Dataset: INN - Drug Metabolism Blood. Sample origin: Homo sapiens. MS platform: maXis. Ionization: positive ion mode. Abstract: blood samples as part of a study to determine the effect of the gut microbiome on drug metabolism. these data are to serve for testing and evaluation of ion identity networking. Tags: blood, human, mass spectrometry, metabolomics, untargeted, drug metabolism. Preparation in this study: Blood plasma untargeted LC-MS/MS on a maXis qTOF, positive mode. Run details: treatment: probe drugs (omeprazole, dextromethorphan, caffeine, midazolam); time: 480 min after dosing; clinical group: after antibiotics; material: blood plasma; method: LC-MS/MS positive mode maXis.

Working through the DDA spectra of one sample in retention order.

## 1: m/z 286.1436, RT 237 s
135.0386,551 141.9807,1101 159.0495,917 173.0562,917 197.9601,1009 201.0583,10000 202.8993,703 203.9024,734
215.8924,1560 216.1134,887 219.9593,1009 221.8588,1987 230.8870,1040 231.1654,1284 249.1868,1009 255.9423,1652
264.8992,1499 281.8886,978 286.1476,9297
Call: No confident match or formula.

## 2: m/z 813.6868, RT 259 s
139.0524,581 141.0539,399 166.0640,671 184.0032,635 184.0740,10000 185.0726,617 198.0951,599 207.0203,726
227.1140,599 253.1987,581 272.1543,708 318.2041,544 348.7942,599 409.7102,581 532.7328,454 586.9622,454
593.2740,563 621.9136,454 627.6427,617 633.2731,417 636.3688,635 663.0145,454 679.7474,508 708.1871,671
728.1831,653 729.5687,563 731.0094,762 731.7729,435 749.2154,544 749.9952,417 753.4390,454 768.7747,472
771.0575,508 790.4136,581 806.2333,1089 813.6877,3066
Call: Level 3: SM 42:2;O2 | C47H93N2O6P | [M+H]+. Only the total of carbons and double bonds is known.
Fragment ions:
813.6877 = C47H94N2O6P+ precursor
318.2041 = C19H28NO3+
227.1140 = C7H20N2O4P+

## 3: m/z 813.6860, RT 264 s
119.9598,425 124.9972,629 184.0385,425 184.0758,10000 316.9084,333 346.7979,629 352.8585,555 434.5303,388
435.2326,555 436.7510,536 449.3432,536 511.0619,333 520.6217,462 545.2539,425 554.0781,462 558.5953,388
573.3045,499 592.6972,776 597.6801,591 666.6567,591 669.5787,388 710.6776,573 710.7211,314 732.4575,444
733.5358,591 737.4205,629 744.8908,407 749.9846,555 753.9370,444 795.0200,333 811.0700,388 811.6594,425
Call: Fragments are those of a sphingomyelin. Mass fits SM 42:2;O2, C47H93N2O6P, as [M+H]+.
Fragment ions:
666.6567 = C46H84NO+
449.3432 = C24H50O5P+
184.0758 = C12H10NO+
124.9972 = C4HN2O3+

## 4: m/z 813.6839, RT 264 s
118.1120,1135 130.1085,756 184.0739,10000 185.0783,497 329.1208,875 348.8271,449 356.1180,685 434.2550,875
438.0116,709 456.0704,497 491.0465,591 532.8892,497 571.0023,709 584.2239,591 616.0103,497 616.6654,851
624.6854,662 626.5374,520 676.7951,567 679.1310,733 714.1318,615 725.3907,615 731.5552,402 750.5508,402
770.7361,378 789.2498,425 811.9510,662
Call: SM 42:2;O2, C47H93N2O6P, [M+H]+; sphingomyelin by its class-specific fragments.

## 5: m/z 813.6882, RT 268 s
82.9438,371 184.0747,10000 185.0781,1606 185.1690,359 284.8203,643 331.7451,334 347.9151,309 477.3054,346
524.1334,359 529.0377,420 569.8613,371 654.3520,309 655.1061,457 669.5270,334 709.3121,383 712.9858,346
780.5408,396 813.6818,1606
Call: [M+H]+ of SM 42:2;O2, C47H93N2O6P (rule-based lipid annotation).

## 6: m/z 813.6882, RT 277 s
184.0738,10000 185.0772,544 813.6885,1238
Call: Fragments are those of a sphingomyelin. Mass fits SM 42:2;O2, C47H93N2O6P, as [M+H]+. Sum composition; the individual chains are not resolved.

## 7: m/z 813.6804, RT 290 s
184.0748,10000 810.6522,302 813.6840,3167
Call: [M+H]+ of SM 42:2;O2, C47H93N2O6P (rule-based lipid annotation). Only the total of carbons and double bonds is known.

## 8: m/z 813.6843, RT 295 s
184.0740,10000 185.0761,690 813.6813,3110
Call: Lipid: SM 42:2;O2 (C47H93N2O6P, [M+H]+).

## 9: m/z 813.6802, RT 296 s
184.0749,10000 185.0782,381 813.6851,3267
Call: Level 3: SM 42:2;O2 | C47H93N2O6P | [M+H]+.

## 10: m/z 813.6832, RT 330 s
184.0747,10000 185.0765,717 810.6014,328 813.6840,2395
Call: Level 3: SM 42:2;O2 | C47H93N2O6P | [M+H]+.

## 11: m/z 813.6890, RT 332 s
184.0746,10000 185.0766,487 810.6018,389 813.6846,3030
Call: sphingomyelin; SM 42:2;O2; C47H93N2O6P; [M+H]+.

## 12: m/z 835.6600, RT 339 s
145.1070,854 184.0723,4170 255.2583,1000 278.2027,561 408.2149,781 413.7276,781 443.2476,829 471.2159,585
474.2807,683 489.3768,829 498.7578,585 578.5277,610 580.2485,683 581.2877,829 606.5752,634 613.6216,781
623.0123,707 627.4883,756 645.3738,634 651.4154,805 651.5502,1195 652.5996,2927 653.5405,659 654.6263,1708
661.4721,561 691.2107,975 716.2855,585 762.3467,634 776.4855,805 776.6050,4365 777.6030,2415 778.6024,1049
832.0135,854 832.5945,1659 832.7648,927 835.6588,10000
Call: Ion formula C47H93N2NaO6P+; adduct and structure open. Likely class: Sphingolipids. This ion alone may not settle the call.
Fragment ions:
835.6588 = C47H93N2NaO6P+ precursor
778.6024 = C44H86NNaO6P+

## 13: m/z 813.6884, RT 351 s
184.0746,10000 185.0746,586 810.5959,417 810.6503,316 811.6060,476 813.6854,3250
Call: Lipid: SM 42:2;O2 (C47H93N2O6P, [M+H]+).

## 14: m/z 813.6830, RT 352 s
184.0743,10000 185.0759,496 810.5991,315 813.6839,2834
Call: SM 42:2;O2, C47H93N2O6P, [M+H]+; sphingomyelin by its class-specific fragments. Only the total of carbons and double bonds is known.

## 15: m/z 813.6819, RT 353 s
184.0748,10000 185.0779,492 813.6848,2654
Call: SM 42:2;O2, C47H93N2O6P, [M+H]+; sphingomyelin by its class-specific fragments.

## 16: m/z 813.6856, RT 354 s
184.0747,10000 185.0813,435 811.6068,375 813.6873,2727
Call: Lipid: SM 42:2;O2 (C47H93N2O6P, [M+H]+).

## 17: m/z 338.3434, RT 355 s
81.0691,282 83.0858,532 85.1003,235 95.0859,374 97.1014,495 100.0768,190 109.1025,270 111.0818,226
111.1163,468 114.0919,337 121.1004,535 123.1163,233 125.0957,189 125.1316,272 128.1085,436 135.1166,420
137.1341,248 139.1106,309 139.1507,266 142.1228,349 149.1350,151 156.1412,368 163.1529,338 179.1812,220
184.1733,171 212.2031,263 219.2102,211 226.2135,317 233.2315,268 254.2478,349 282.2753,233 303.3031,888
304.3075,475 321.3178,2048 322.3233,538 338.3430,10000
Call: Ion formula C22H44NO+; adduct and structure open.
Fragment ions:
338.3430 = C22H44NO+ precursor
321.3178 = C22H41O+
303.3031 = C22H39+
254.2478 = C16H32NO+
212.2031 = C13H26NO+
179.1812 = C13H23+
142.1228 = C8H16NO+
139.1106 = C9H15O+
137.1341 = C10H17+
135.1166 = C10H15+
128.1085 = C7H14NO+
125.1316 = C9H17+
125.0957 = C8H13O+
123.1163 = C9H15+
121.1004 = C9H13+
114.0919 = C6H12NO+
111.1163 = C8H15+
111.0818 = C7H11O+
109.1025 = C8H13+
100.0768 = C5H10NO+
97.1014 = C7H13+
95.0859 = C7H11+
85.1003 = C6H13+
83.0858 = C6H11+
81.0691 = C6H9+

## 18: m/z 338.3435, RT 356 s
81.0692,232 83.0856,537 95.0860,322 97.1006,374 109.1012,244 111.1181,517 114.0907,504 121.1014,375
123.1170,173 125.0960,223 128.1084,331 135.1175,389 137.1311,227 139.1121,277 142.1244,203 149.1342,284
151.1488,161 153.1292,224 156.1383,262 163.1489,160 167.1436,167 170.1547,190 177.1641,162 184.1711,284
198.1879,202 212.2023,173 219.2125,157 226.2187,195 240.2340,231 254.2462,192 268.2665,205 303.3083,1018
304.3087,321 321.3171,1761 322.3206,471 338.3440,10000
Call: Ion formula C22H44NO+; adduct and structure open.
Fragment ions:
338.3440 = C22H44NO+ precursor
321.3171 = C22H41O+
303.3083 = C22H39+
268.2665 = C17H34NO+
254.2462 = C16H32NO+
240.2340 = C15H30NO+
226.2187 = C14H28NO+
212.2023 = C13H26NO+
184.1711 = C11H22NO+
177.1641 = C13H21+
170.1547 = C10H20NO+
167.1436 = C11H19O+
163.1489 = C12H19+
156.1383 = C9H18NO+
153.1292 = C10H17O+
151.1488 = C11H19+
149.1342 = C11H17+
142.1244 = C8H16NO+
139.1121 = C9H15O+
137.1311 = C10H17+
135.1175 = C10H15+
128.1084 = C7H14NO+
125.0960 = C8H13O+
123.1170 = C9H15+
121.1014 = C9H13+
114.0907 = C6H12NO+
111.1181 = C8H15+
109.1012 = C8H13+
97.1006 = C7H13+
95.0860 = C7H11+
83.0856 = C6H11+
81.0692 = C6H9+
